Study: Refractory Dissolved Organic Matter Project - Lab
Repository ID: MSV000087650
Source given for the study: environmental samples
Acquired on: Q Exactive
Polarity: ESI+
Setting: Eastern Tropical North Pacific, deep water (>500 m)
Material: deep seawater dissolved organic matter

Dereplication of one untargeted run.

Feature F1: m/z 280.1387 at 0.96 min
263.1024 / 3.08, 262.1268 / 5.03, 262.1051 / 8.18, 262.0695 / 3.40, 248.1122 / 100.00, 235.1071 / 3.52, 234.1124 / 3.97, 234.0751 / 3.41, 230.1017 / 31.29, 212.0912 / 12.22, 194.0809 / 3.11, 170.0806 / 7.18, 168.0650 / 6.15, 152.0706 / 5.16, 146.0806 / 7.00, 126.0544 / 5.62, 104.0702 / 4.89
C11H22NO7+; most likely C11H21NO7 as [M+H]+. No structure assigned. Likely class: Organooxygen compounds. Estimated probability 0.90.
Peaks:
- 104.0702 C4H10NO2+
- 126.0544 C6H8NO2+
- 146.0806 C6H12NO3+
- 152.0706 C8H10NO2+
- 168.0650 C8H10NO3+
- 170.0806 C8H12NO3+
- 212.0912 C10H14NO4+ (CH8O3 lost)
- 230.1017 C10H16NO5+ (CH6O2 lost)
- 248.1122 C10H18NO6+ (CH4O lost)
- 262.1268 C11H20NO6+ (H2O lost)

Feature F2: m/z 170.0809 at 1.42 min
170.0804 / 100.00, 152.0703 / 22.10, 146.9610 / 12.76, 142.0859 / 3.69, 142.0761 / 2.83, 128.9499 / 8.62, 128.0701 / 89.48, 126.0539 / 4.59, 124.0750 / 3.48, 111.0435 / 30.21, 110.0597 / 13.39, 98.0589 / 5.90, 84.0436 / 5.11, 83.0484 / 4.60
The ion is C8H12NO3+. Estimated probability 1.00.
Peaks:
- 83.0484 C5H7O+ (C3H5NO2 lost)
- 84.0436 C4H6NO+ (C4H6O2 lost)
- 98.0589 C5H8NO+ (C3H4O2 lost)
- 110.0597 C6H8NO+ (C2H4O2 lost)
- 111.0435 C6H7O2+ (C2H5NO lost)
- 126.0539 C6H8NO2+ (C2H4O lost)
- 128.0701 C6H10NO2+ (C2H2O lost)
- 142.0859 C7H12NO2+ (CO lost)
- 152.0703 C8H10NO2+ (H2O lost)
- 170.0804 precursor

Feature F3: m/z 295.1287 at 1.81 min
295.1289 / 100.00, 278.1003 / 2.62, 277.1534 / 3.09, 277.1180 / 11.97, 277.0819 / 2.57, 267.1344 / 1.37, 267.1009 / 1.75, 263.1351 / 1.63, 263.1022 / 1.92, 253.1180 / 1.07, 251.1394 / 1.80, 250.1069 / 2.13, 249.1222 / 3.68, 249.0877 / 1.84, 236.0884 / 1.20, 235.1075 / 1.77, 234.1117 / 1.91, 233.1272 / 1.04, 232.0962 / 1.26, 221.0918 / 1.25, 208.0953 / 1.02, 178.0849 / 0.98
The ion is C14H19N2O5+. Estimated probability 0.95.
Peaks:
- 178.0849 C10H12NO2+
- 208.0953 C11H14NO3+ (C3H5NO2 lost)
- 221.0918 C11H13N2O3+ (C3H6O2 lost)
- 232.0962 C13H14NO3+ (CH5NO2 lost)
- 233.1272 C13H17N2O2+ (CH2O3 lost)
- 234.1117 C13H16NO3+ (CH3NO2 lost)
- 235.1075 C12H15N2O3+ (C2H4O2 lost)
- 249.1222 C13H17N2O3+ (CH2O2 lost)
- 250.1069 C13H16NO4+ (CH3NO lost)
- 253.1180 C12H17N2O4+ (C2H2O lost)
- 263.1022 C13H15N2O4+ (CH4O lost)
- 277.1180 C14H17N2O4+ (H2O lost)
- 295.1289 precursor

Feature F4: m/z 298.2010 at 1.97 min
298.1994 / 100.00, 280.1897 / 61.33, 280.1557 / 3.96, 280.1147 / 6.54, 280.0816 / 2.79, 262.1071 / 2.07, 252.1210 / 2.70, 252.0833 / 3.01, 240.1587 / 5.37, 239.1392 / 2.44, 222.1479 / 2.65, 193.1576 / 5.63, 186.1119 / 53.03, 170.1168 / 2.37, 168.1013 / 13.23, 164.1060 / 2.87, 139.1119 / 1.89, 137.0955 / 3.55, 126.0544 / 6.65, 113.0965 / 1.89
The ion is C16H28NO4+. Estimated probability 1.00.
Peaks:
- 126.0544 C6H8NO2+
- 137.0955 C9H13O+
- 164.1060 C10H14NO+
- 168.1013 C9H14NO2+
- 186.1119 C9H16NO3+
- 193.1576 C13H21O+
- 222.1479 C13H20NO2+ (C3H8O2 lost)
- 240.1587 C13H22NO3+ (C3H6O lost)
- 280.1897 C16H26NO3+ (H2O lost)
- 298.1994 precursor

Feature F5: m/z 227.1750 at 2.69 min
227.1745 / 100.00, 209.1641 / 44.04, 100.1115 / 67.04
The ion is C12H23N2O2+. Estimated probability 1.00.
Peaks:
- 100.1115 C6H14N+
- 209.1641 C12H21N2O+ (H2O lost)
- 227.1745 precursor

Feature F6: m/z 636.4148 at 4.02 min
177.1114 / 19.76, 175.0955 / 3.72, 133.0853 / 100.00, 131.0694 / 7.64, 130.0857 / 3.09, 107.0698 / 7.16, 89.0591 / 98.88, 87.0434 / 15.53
C28H62NO14+; most likely C28H58O14 as [M+NH4]+. No structure assigned. Likely class: Organooxygen compounds. Estimated probability 0.93.
Ranked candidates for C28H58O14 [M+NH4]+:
- CCOCCOCCOCCOCCOCCOCCOCCOCCOCCOCCOCCOCCOCCO (0.19)
- OCCOCCOCCOCCOCCOCCOCCCCOCCOCCOCCOCCOCCOCCO (in silico) (0.13)
- something else (0.68)
Peaks:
- 87.0434 C4H7O2+
- 89.0591 C4H9O2+
- 107.0698 C4H11O3+
- 131.0694 C6H11O3+
- 133.0853 C6H13O3+
- 177.1114 C8H17O4+

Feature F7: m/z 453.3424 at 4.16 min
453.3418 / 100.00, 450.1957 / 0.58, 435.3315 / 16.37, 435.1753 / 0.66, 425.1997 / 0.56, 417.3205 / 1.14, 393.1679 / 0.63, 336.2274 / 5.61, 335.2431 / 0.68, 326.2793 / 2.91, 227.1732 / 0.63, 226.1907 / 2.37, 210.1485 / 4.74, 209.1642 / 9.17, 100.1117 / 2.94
The ion is C24H45N4O4+. Likely class: Lactams. Estimated probability 1.00.
Peaks:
- 100.1117 C6H14N+
- 209.1642 C12H21N2O+
- 210.1485 C12H20NO2+
- 226.1907 C12H24N3O+
- 326.2793 C18H36N3O2+
- 335.2431 C18H31N4O2+
- 336.2274 C18H30N3O3+
- 417.3205 C24H41N4O2+ (2 H2O lost)
- 435.3315 C24H43N4O3+ (H2O lost)
- 453.3418 precursor

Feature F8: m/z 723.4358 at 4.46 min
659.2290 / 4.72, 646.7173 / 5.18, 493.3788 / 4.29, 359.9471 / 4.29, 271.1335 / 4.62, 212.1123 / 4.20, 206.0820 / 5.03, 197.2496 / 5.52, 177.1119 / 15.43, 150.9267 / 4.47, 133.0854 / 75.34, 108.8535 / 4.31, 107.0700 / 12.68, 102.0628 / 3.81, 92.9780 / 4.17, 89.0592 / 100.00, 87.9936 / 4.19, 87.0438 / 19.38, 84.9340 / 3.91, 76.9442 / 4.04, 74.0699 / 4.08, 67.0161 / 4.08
C32H66O17, seen as [M+H]+; assigned to HO-PEG16-OH, OCCOCCOCCOCCOCCOCCOCCOCCOCCOCCOCCOCCOCCOCCOCCOCCO. Likely class: Organooxygen compounds. Estimated probability 0.91.
Ranked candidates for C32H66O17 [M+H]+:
- HO-PEG16-OH, OCCOCCOCCOCCOCCOCCOCCOCCOCCOCCOCCOCCOCCOCCOCCOCCO (0.91)
- something else (0.09)
Peaks:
- 87.0438 C4H7O2+
- 89.0592 C4H9O2+ (*CCOCCO)
- 107.0700 C4H11O3+ (*OCCOCCO)
- 133.0854 C6H13O3+ (*CCOCCOCCO)
- 177.1119 C8H17O4+ (*CCOCCOCCOCCO)

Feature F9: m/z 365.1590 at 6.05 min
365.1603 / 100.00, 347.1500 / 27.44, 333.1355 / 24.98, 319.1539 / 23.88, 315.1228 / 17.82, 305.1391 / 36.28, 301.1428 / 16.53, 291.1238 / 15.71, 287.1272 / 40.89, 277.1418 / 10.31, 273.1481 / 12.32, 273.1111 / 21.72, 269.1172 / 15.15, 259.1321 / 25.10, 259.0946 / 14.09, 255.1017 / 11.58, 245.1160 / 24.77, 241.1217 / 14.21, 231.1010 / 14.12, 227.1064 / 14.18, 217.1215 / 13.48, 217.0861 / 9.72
C19H25O7+; most likely C19H24O7 as [M+H]+. No structure assigned. Estimated probability 0.94.
Peaks:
- 217.0861 C13H13O3+
- 217.1215 C14H17O2+
- 227.1064 C15H15O2+
- 231.1010 C14H15O3+
- 241.1217 C16H17O2+
- 245.1160 C15H17O3+
- 259.0946 C15H15O4+
- 259.1321 C16H19O3+
- 269.1172 C17H17O3+ (C2H8O4 lost)
- 273.1111 C16H17O4+ (C3H8O3 lost)
- 273.1481 C17H21O3+ (C2H4O4 lost)
- 277.1418 C16H21O4+ (C3H4O3 lost)
- 287.1272 C17H19O4+ (C2H6O3 lost)
- 301.1428 C18H21O4+ (CH2O2 + H2O lost)
- 365.1603 precursor

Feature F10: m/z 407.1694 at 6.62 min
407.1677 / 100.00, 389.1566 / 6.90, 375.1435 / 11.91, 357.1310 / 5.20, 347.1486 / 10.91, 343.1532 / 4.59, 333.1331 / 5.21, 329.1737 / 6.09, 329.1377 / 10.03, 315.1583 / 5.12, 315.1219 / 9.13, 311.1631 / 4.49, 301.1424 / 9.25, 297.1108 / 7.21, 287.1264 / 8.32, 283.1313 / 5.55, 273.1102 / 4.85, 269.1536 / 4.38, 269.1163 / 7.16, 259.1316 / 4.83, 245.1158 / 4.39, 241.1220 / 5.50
C21H27O8+; most likely C21H26O8 as [M+H]+. No structure assigned. Estimated probability 0.86.
Peaks:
- 241.1220 C16H17O2+
- 245.1158 C15H17O3+
- 259.1316 C16H19O3+
- 269.1163 C17H17O3+
- 273.1102 C16H17O4+
- 283.1313 C18H19O3+
- 287.1264 C17H19O4+
- 297.1108 C18H17O4+
- 301.1424 C18H21O4+
- 311.1631 C20H23O3+ (CH4O5 lost)
- 315.1219 C18H19O5+ (C3H8O3 lost)
- 315.1583 C19H23O4+ (C2H4O4 lost)
- 329.1377 C19H21O5+ (C2H6O3 lost)
- 329.1737 C20H25O4+ (CH2O4 lost)
- 343.1532 C20H23O5+ (CH2O2 + H2O lost)
- 347.1486 C19H23O6+ (C2H4O2 lost)
- 357.1310 C20H21O6+ (CH6O2 lost)
- 375.1435 C20H23O7+ (CH4O lost)
- 407.1677 precursor

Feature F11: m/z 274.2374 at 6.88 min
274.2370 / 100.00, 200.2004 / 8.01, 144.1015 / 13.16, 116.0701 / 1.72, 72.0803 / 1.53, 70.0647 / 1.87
The ion is C15H32NO3+. Likely class: Carboxylic acids and derivatives. Estimated probability 0.99.
Peaks:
- 70.0647 C4H8N+
- 72.0803 C4H10N+
- 116.0701 C5H10NO2+
- 144.1015 C7H14NO2+
- 200.2004 C12H26NO+ (C3H6O2 lost)
- 274.2370 precursor

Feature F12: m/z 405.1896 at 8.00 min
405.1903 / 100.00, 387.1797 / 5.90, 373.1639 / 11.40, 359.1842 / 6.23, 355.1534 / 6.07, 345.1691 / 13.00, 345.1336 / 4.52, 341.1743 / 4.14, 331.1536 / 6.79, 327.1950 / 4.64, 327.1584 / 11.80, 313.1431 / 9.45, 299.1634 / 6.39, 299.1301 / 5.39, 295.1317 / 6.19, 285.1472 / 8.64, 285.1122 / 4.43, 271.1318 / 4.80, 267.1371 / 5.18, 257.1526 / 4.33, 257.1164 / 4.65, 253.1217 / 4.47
C22H29O7+; most likely C22H28O7 as [M+H]+. No structure assigned. Estimated probability 0.89.
Peaks:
- 253.1217 C17H17O2+
- 257.1164 C16H17O3+
- 257.1526 C17H21O2+
- 267.1371 C18H19O2+
- 271.1318 C17H19O3+
- 285.1472 C18H21O3+
- 295.1317 C19H19O3+
- 299.1634 C19H23O3+
- 313.1431 C19H21O4+ (C3H8O3 lost)
- 327.1584 C20H23O4+ (C2H6O3 lost)
- 327.1950 C21H27O3+ (CH2O4 lost)
- 331.1536 C19H23O5+ (C3H6O2 lost)
- 341.1743 C21H25O4+ (CH2O2 + H2O lost)
- 345.1691 C20H25O5+ (C2H4O2 lost)
- 355.1534 C21H23O5+ (CH6O2 lost)
- 359.1842 C21H27O5+ (CH2O2 lost)
- 373.1639 C21H25O6+ (CH4O lost)
- 387.1797 C22H27O6+ (H2O lost)
- 405.1903 precursor

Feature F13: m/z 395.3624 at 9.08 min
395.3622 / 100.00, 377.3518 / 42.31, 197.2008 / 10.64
Ion formula probably C24H47N2O2+. Estimated probability 0.78.
Peaks:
- 197.2008 C12H25N2+
- 377.3518 C24H45N2O+ (H2O lost)
- 395.3622 precursor

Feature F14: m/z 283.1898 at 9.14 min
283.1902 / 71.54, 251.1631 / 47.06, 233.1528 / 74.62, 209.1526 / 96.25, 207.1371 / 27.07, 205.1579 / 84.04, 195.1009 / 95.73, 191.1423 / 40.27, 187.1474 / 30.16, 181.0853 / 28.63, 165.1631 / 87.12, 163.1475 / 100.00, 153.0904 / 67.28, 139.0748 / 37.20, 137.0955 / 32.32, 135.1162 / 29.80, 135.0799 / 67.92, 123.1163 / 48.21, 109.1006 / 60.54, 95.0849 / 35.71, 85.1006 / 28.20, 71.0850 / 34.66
Ion formula probably C16H27O4+. Estimated probability 0.89.
Peaks:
- 71.0850 C5H11+
- 85.1006 C6H13+
- 95.0849 C7H11+
- 109.1006 C8H13+
- 123.1163 C9H15+
- 135.0799 C9H11O+
- 135.1162 C10H15+
- 137.0955 C9H13O+
- 139.0748 C8H11O2+
- 153.0904 C9H13O2+
- 163.1475 C12H19+
- 165.1631 C12H21+
- 181.0853 C10H13O3+
- 187.1474 C14H19+ (C2H8O4 lost)
- 191.1423 C13H19O+ (C3H8O3 lost)
- 195.1009 C11H15O3+ (C5H12O lost)
- 205.1579 C14H21O+ (C2H6O3 lost)
- 207.1371 C13H19O2+ (C3H8O2 lost)
- 209.1526 C13H21O2+ (C3H6O2 lost)
- 233.1528 C15H21O2+ (CH6O2 lost)
- 251.1631 C15H23O3+ (CH4O lost)
- 283.1902 precursor

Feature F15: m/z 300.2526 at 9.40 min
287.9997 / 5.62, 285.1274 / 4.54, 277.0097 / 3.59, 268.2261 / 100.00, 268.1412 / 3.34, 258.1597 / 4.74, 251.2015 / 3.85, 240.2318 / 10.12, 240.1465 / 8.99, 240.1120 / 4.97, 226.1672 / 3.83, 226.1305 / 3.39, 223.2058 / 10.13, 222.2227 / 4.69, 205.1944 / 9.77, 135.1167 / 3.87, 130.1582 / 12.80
The ion is C17H34NO3+. Estimated probability 0.99.
Ranked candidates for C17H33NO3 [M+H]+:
- 9-(octylamino)-9-oxononanoic acid, CCCCCCCCNC(=O)CCCCCCCC(=O)O (0.11)
- something else (0.89)
Peaks:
- 130.1582 C8H20N+
- 205.1944 C15H25+ (C2H9NO3 lost)
- 223.2058 C15H27O+ (C2H7NO2 lost)
- 240.2318 C15H30NO+ (C2H4O2 lost)
- 268.2261 C16H30NO2+ (CH4O lost)

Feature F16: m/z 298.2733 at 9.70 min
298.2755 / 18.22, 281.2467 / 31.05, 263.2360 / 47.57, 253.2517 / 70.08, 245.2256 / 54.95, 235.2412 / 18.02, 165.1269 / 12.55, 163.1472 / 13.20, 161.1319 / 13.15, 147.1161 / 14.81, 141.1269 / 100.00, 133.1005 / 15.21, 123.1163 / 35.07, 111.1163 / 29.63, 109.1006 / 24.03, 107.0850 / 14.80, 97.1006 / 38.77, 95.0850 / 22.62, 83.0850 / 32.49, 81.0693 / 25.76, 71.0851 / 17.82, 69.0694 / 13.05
The ion is C18H36NO2+. Estimated probability 0.98.
Peaks:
- 69.0694 C5H9+
- 71.0851 C5H11+
- 81.0693 C6H9+
- 83.0850 C6H11+
- 95.0850 C7H11+
- 97.1006 C7H13+
- 107.0850 C8H11+
- 109.1006 C8H13+
- 111.1163 C8H15+
- 123.1163 C9H15+
- 133.1005 C10H13+
- 141.1269 C9H17O+
- 147.1161 C11H15+
- 161.1319 C12H17+
- 163.1472 C12H19+
- 235.2412 C17H31+ (CH5NO2 lost)
- 245.2256 C18H29+ (2 H2O + NH3 lost)
- 253.2517 C17H33O+ (CH3NO lost)
- 263.2360 C18H31O+ (H2O + NH3 lost)
- 281.2467 C18H33O2+ (NH3 lost)
- 298.2755 precursor

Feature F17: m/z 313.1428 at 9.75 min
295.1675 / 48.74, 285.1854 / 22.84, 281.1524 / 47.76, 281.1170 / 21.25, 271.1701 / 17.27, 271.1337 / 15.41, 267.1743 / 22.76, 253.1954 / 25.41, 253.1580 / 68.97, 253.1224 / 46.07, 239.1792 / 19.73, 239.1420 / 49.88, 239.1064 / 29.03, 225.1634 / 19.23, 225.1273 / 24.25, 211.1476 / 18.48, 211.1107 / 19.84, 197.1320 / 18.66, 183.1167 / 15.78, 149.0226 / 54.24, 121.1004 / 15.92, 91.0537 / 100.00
The ion is C19H21O4+. Estimated probability 1.00.
Peaks:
- 91.0537 C7H7+
- 121.1004 C9H13+
- 149.0226 C8H5O3+
- 183.1167 C14H15+
- 197.1320 C15H17+
- 211.1107 C15H15O+
- 211.1476 C16H19+
- 225.1273 C16H17O+ (C3H4O3 lost)
- 225.1634 C17H21+ (C2O4 lost)
- 239.1064 C16H15O2+ (C3H6O2 lost)
- 239.1420 C17H19O+ (C2H2O3 lost)
- 281.1170 C18H17O3+ (CH4O lost)

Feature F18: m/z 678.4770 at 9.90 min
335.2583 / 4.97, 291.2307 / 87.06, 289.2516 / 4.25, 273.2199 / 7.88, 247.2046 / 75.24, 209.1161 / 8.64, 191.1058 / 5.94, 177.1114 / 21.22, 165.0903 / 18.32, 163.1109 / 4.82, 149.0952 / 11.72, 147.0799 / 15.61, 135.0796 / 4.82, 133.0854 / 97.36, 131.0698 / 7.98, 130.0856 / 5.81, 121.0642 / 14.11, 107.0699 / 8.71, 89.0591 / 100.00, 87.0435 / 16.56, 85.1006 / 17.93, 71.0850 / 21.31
The ion is C35H68NO11+. Estimated probability 0.99.
Peaks:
- 71.0850 C5H11+
- 85.1006 C6H13+
- 87.0435 C4H7O2+
- 89.0591 C4H9O2+
- 107.0699 C4H11O3+
- 121.0642 C8H9O+
- 131.0698 C6H11O3+
- 133.0854 C6H13O3+
- 135.0796 C9H11O+
- 147.0799 C10H11O+
- 149.0952 C10H13O+
- 163.1109 C11H15O+
- 165.0903 C10H13O2+
- 177.1114 C8H17O4+
- 191.1058 C12H15O2+
- 209.1161 C12H17O3+
- 247.2046 C17H27O+
- 273.2199 C19H29O+
- 289.2516 C20H33O+
- 291.2307 C19H31O2+

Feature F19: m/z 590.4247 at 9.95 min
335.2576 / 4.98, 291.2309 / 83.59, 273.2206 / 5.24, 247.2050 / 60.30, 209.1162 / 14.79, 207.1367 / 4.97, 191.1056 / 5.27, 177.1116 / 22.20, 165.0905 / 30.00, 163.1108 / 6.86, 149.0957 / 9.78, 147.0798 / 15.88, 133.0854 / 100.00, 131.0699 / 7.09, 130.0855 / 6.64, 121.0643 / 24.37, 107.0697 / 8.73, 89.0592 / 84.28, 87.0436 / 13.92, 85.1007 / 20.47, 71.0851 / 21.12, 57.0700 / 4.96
The ion is C31H60NO9+. Estimated probability 1.00.
Peaks:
- 57.0700 C4H9+
- 71.0851 C5H11+
- 85.1007 C6H13+
- 87.0436 C4H7O2+
- 107.0697 C4H11O3+
- 121.0643 C8H9O+
- 131.0699 C6H11O3+
- 147.0798 C10H11O+
- 149.0957 C10H13O+
- 163.1108 C11H15O+
- 165.0905 C10H13O2+
- 191.1056 C12H15O2+
- 207.1367 C13H19O2+
- 209.1162 C12H17O3+
- 247.2050 C17H27O+
- 273.2206 C19H29O+
- 291.2309 C19H31O2+

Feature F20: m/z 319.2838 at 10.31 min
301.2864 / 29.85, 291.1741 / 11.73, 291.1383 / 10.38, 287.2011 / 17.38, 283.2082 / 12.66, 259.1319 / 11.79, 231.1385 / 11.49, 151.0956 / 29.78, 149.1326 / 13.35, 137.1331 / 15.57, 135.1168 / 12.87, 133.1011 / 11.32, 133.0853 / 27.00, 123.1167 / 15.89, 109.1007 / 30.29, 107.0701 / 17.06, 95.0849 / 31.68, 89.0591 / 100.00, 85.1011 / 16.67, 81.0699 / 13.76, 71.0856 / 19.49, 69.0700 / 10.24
C18H39O4+; most likely C18H38O4 as [M+H]+. No structure assigned. Estimated probability 0.93.
Ranked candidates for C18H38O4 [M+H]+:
- Triethylene Glycol Monododecyl Ether, CCCCCCCCCCCCOCCOCCOCCO (0.20)
- something else (0.80)
Peaks:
- 69.0700 C5H9+
- 71.0856 C5H11+
- 81.0699 C6H9+
- 85.1011 C6H13+
- 95.0849 C7H11+
- 107.0701 C4H11O3+
- 109.1007 C8H13+
- 123.1167 C9H15+
- 133.1011 C10H13+
- 135.1168 C10H15+
- 149.1326 C11H17+
- 151.0956 C6H15O4+
